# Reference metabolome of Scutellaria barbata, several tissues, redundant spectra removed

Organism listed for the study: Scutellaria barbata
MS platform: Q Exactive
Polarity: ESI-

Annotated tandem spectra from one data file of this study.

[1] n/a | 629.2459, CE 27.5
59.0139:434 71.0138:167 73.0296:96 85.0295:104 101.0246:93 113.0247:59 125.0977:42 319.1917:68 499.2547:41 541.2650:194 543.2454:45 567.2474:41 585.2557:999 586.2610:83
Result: Ion C29H41O15-, likely [M-H]- of C29H42O15; structure open. Confidence 0.99.
Fragment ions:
  59.0139 = C2H3O2-
  71.0138 = C3H3O2-
  73.0296 = C3H5O2-
  85.0295 = C4H5O2-
  101.0246 = C4H5O3-
  113.0247 = C5H5O3-
  125.0977 = C8H13O-
  319.1917 = C19H27O4-
  499.2547 = C25H39O10-
  541.2650 = C27H41O11- loss of C2O4
  543.2454 = C26H39O12- loss of C3H2O3
  567.2474 = C28H39O12- loss of CH2O3
  585.2557 = C28H41O13- loss of CO2

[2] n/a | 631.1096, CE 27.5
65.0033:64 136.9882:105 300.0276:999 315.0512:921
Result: The ion is C32H23O14-. Likely class: Flavonoids. Confidence 1.00.
Fragment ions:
  65.0033 = C4HO-
  300.0276 = C15H8O7-•
  315.0512 = C16H11O7-

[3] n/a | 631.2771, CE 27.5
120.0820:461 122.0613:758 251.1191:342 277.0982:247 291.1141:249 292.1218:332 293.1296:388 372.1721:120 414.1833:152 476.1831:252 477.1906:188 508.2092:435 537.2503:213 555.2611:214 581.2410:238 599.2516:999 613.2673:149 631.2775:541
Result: Ion C34H39N4O8-, likely [M-H]- of C34H40N4O8; structure open. Likely class: Tetrapyrroles and derivatives. Confidence 0.95.
Fragment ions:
  120.0820 = C8H10N-
  122.0613 = C7H8NO-
  251.1191 = C16H15N2O-
  277.0982 = C17H13N2O2-
  291.1141 = C18H15N2O2-
  292.1218 = C18H16N2O2-•
  293.1296 = C18H17N2O2-
  372.1721 = C23H22N3O2-
  414.1833 = C25H24N3O3-
  476.1831 = C26H26N3O6-
  477.1906 = C26H27N3O6-•
  508.2092 = C27H30N3O7-
  555.2611 = C32H35N4O5- loss of C2H4O3
  581.2410 = C33H33N4O6- loss of CH6O2
  599.2516 = C33H35N4O7- loss of CH4O
  613.2673 = C34H37N4O7- loss of H2O
  631.2775 = C34H39N4O8- (precursor)
Candidates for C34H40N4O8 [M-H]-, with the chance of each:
  C=CC1=C(C)C(Cc2[nH]c(C3c4[nH]c(CC5NC(=O)C(C)=C5CCO)c(C)c4C(=O)C3C(=O)OC)c(CCC(=O)O)c2C)NC1=O 0.08
  C=CC1=C(C)C(C(O)c2[nH]c(C3c4[nH]c(CC5NC(=O)C(C)=C5CC)c(C)c4C(=O)C3C(=O)OC)c(CCC(=O)O)c2C)NC1=O (in silico) 0.03
  something else 0.89

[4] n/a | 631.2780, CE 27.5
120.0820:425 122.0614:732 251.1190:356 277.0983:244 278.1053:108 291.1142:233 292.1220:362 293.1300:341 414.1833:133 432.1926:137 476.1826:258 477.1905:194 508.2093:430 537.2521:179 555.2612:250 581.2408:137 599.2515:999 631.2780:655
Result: Ion C34H39N4O8-, likely [M-H]- of C34H40N4O8; structure open. Likely class: Tetrapyrroles and derivatives. Confidence 0.95.
Fragment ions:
  120.0820 = C8H10N-
  122.0614 = C7H8NO-
  251.1190 = C16H15N2O-
  277.0983 = C17H13N2O2-
  291.1142 = C18H15N2O2-
  292.1220 = C18H16N2O2-•
  293.1300 = C18H17N2O2-
  414.1833 = C25H24N3O3-
  432.1926 = C25H26N3O4-
  476.1826 = C26H26N3O6-
  477.1905 = C26H27N3O6-•
  508.2093 = C27H30N3O7-
  555.2612 = C32H35N4O5- loss of C2H4O3
  581.2408 = C33H33N4O6- loss of CH6O2
  599.2515 = C33H35N4O7- loss of CH4O
  631.2780 = C34H39N4O8- (precursor)
Candidates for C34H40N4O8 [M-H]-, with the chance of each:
  C=CC1=C(C)C(Cc2[nH]c(C3c4[nH]c(CC5NC(=O)C(C)=C5CCO)c(C)c4C(=O)C3C(=O)OC)c(CCC(=O)O)c2C)NC1=O 0.08
  C=CC1=C(C)C(C(O)c2[nH]c(C3c4[nH]c(CC5NC(=O)C(C)=C5CC)c(C)c4C(=O)C3C(=O)OC)c(CCC(=O)O)c2C)NC1=O (in silico) 0.03
  something else 0.89

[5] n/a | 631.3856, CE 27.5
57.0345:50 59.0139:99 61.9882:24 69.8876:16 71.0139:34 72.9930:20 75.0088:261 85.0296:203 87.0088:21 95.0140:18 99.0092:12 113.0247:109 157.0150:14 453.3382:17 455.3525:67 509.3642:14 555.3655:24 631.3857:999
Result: C36H56O9, seen as [M-H]-. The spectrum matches Calenduloside E, CC1(C)CCC2(C(=O)O)CCC3(C)C(=CCC4C5(C)CCC(OC6OC(C(=O)O)C(O)C(O)C6O)C(C)(C)C5CCC43C)C2C1 (MSI level 2). Regioisomers cannot be ruled out by MS2. Class: Prenol lipids.
Fragment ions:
  57.0345 = C3H5O-
  59.0139 = C2H3O2-
  71.0139 = C3H3O2-
  72.9930 = C2HO3-
  75.0088 = C2H3O3-
  85.0296 = C4H5O2-
  87.0088 = C3H3O3-
  95.0140 = C5H3O2-
  99.0092 = C4H3O3-
  113.0247 = C5H5O3-
  157.0150 = C6H5O5-
  453.3382 = C30H45O3-
  455.3525 = C30H47O3-
  509.3642 = C33H49O4-
  631.3857 = C36H55O9- (precursor)

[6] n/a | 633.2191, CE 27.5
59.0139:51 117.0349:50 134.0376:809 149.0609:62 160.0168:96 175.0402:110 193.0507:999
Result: Ion C31H37O14-, likely [M-H]- of C31H38O14; structure open. Confidence 0.98.
Fragment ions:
  59.0139 = C2H3O2-
  117.0349 = C8H5O-
  134.0376 = C8H6O2-•
  149.0609 = C9H9O2-
  175.0402 = C10H7O3-
  193.0507 = C10H9O4-

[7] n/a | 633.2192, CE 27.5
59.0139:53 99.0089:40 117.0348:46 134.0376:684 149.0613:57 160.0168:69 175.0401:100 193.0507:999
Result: Ion C31H37O14-, likely [M-H]- of C31H38O14; structure open. Confidence 0.98.
Fragment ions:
  59.0139 = C2H3O2-
  99.0089 = C4H3O3-
  117.0348 = C8H5O-
  134.0376 = C8H6O2-•
  149.0613 = C9H9O2-
  175.0401 = C10H7O3-
  193.0507 = C10H9O4-

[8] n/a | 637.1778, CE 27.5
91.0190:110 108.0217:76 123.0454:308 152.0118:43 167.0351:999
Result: Ion C29H33O16-, likely [M-H]- of C29H34O16; structure open. Confidence 0.75.
Fragment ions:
  123.0454 = C7H7O2-
  167.0351 = C8H7O4-

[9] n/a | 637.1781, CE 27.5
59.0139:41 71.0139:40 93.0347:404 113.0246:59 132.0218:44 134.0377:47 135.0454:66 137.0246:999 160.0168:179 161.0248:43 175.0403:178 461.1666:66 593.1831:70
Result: Ion C29H33O16-, likely [M-H]- of C29H34O16; structure open. Confidence 0.96.
Fragment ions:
  59.0139 = C2H3O2-
  71.0139 = C3H3O2-
  93.0347 = C6H5O-
  113.0246 = C5H5O3-
  135.0454 = C8H7O2-
  137.0246 = C7H5O3-
  161.0248 = C9H5O3-
  175.0403 = C10H7O3-

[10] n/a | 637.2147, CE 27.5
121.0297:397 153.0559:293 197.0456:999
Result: Best ion formula, uncertain: C30H37O15-. Confidence 0.81.
Fragment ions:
  121.0297 = C7H5O2-
  153.0559 = C8H9O3-
  197.0456 = C9H9O5-

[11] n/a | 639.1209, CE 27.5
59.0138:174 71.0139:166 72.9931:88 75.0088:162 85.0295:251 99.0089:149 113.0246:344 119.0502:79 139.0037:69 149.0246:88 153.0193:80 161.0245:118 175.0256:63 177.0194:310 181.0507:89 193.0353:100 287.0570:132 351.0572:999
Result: Ion C27H27O18-, likely [M-H]- of C27H28O18; structure open. Confidence 0.78.
Fragment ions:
  59.0138 = C2H3O2-
  71.0139 = C3H3O2-
  72.9931 = C2HO3-
  75.0088 = C2H3O3-
  85.0295 = C4H5O2-
  99.0089 = C4H3O3-
  113.0246 = C5H5O3-
  119.0502 = C8H7O-
  149.0246 = C8H5O3-
  153.0193 = C7H5O4-
  161.0245 = C9H5O3-
  175.0256 = C6H7O6-
  177.0194 = C9H5O4-
  181.0507 = C9H9O4-
  193.0353 = C6H9O7-
  287.0570 = C15H11O6-
  351.0572 = C12H15O12-

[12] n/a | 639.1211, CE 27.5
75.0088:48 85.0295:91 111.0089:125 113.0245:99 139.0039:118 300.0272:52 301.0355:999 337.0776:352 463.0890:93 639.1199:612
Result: The ion is C27H27O18-. Likely class: Flavonoids. Confidence 1.00.
Fragment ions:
  75.0088 = C2H3O3-
  85.0295 = C4H5O2-
  111.0089 = C5H3O3-
  113.0245 = C5H5O3-
  301.0355 = C15H9O7-
  337.0776 = C12H17O11-
  463.0890 = C21H19O12-
  639.1199 = C27H27O18- (precursor)

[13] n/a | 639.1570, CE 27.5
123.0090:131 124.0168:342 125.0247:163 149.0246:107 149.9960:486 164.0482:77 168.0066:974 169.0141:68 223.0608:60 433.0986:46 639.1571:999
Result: Ion C28H31O17-, likely [M-H]- of C28H32O17; structure open. Confidence 0.93.
Fragment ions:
  124.0168 = C6H4O3-•
  125.0247 = C6H5O3-
  149.0246 = C8H5O3-
  168.0066 = C7H4O5-•
  169.0141 = C7H5O5-
  223.0608 = C11H11O5-
  433.0986 = C17H21O13-
  639.1571 = C28H31O17- (precursor)

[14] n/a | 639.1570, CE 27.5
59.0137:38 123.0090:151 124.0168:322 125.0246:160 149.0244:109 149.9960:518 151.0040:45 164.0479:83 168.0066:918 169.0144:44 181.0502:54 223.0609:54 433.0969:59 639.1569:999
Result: Ion C28H31O17-, likely [M-H]- of C28H32O17; structure open. Confidence 0.93.
Fragment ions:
  59.0137 = C2H3O2-
  124.0168 = C6H4O3-•
  125.0246 = C6H5O3-
  149.0244 = C8H5O3-
  168.0066 = C7H4O5-•
  169.0144 = C7H5O5-
  181.0502 = C9H9O4-
  223.0609 = C11H11O5-
  639.1569 = C28H31O17- (precursor)

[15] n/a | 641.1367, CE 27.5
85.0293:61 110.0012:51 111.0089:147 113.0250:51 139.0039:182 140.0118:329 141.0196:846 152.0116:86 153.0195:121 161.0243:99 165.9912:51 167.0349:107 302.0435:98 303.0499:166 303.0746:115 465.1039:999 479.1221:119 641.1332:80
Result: Ion C27H29O18-, likely [M-H]- of C27H30O18; structure open. Confidence 0.97.
Fragment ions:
  85.0293 = C4H5O2-
  111.0089 = C5H3O3-
  113.0250 = C5H5O3-
  140.0118 = C6H4O4-•
  141.0196 = C6H5O4-
  153.0195 = C7H5O4-
  161.0243 = C9H5O3-
  167.0349 = C8H7O4-
  465.1039 = C21H21O12-
  641.1332 = C27H29O18- (precursor)

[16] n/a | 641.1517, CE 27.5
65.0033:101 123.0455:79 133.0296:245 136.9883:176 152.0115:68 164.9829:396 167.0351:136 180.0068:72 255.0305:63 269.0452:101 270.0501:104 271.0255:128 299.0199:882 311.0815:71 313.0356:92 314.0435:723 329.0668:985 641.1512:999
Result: Ion C31H29O15-, likely [M-H]- of C31H30O15; structure open. Confidence 0.98.
Fragment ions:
  65.0033 = C4HO-
  123.0455 = C7H7O2-
  133.0296 = C8H5O2-
  167.0351 = C8H7O4-
  269.0452 = C15H9O5-
  313.0356 = C16H9O7-
  314.0435 = C16H10O7-•
  329.0668 = C17H13O7-
  641.1512 = C31H29O15- (precursor)

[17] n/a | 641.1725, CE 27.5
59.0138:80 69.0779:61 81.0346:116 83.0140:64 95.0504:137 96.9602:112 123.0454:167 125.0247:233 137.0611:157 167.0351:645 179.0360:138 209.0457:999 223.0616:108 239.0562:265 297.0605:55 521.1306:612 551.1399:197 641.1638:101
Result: Ion C28H33O17-, likely [M-H]- of C28H34O17; structure open. Confidence 0.99.
Fragment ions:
  59.0138 = C2H3O2-
  81.0346 = C5H5O-
  83.0140 = C4H3O2-
  95.0504 = C6H7O-
  123.0454 = C7H7O2-
  125.0247 = C6H5O3-
  137.0611 = C8H9O2-
  167.0351 = C8H7O4-
  179.0360 = C9H7O4-
  209.0457 = C10H9O5-
  223.0616 = C11H11O5-
  239.0562 = C11H11O6-
  521.1306 = C24H25O13-
  551.1399 = C25H27O14- loss of C3H6O3

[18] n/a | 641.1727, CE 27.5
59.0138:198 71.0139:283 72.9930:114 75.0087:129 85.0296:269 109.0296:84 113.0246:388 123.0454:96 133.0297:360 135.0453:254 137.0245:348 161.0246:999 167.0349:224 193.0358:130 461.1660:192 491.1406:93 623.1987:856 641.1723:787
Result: Ion C28H33O17-, likely [M-H]- of C28H34O17; structure open. Confidence 0.96.
Fragment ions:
  59.0138 = C2H3O2-
  71.0139 = C3H3O2-
  72.9930 = C2HO3-
  75.0087 = C2H3O3-
  85.0296 = C4H5O2-
  109.0296 = C6H5O2-
  113.0246 = C5H5O3-
  123.0454 = C7H7O2-
  133.0297 = C8H5O2-
  135.0453 = C8H7O2-
  137.0245 = C7H5O3-
  161.0246 = C9H5O3-
  167.0349 = C8H7O4-
  193.0358 = C6H9O7-
  461.1660 = C20H29O12-
  491.1406 = C20H27O14-
  641.1723 = C28H33O17- (precursor)

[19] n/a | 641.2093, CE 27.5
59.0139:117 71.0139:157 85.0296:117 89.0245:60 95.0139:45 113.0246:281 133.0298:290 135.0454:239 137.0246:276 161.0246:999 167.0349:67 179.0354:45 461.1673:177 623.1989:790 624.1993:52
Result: Ion C29H37O16-, likely [M-H]- of C29H38O16; structure open. Confidence 0.97.
Fragment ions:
  59.0139 = C2H3O2-
  71.0139 = C3H3O2-
  85.0296 = C4H5O2-
  89.0245 = C3H5O3-
  95.0139 = C5H3O2-
  113.0246 = C5H5O3-
  133.0298 = C8H5O2-
  135.0454 = C8H7O2-
  137.0246 = C7H5O3-
  161.0246 = C9H5O3-
  167.0349 = C8H7O4-
  179.0354 = C9H7O4-
  461.1673 = C20H29O12-
  623.1989 = C29H35O15- loss of H2O

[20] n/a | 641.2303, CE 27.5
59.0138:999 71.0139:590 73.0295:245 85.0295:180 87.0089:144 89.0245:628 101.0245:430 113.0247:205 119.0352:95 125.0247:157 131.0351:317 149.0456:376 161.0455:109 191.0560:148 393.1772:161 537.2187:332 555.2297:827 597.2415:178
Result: The ion is best explained as C26H41O18-.
Fragment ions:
  59.0138 = C2H3O2-
  71.0139 = C3H3O2-
  73.0295 = C3H5O2-
  85.0295 = C4H5O2-
  87.0089 = C3H3O3-
  89.0245 = C3H5O3-
  101.0245 = C4H5O3-
  113.0247 = C5H5O3-
  119.0352 = C4H7O4-
  125.0247 = C6H5O3-
  131.0351 = C5H7O4-
  149.0456 = C5H9O5-
  161.0455 = C6H9O5-
  191.0560 = C7H11O6-
  393.1772 = C17H29O10-
  537.2187 = C23H37O14-
  555.2297 = C23H39O15- loss of C3H2O3
  597.2415 = C25H41O16- loss of CO2
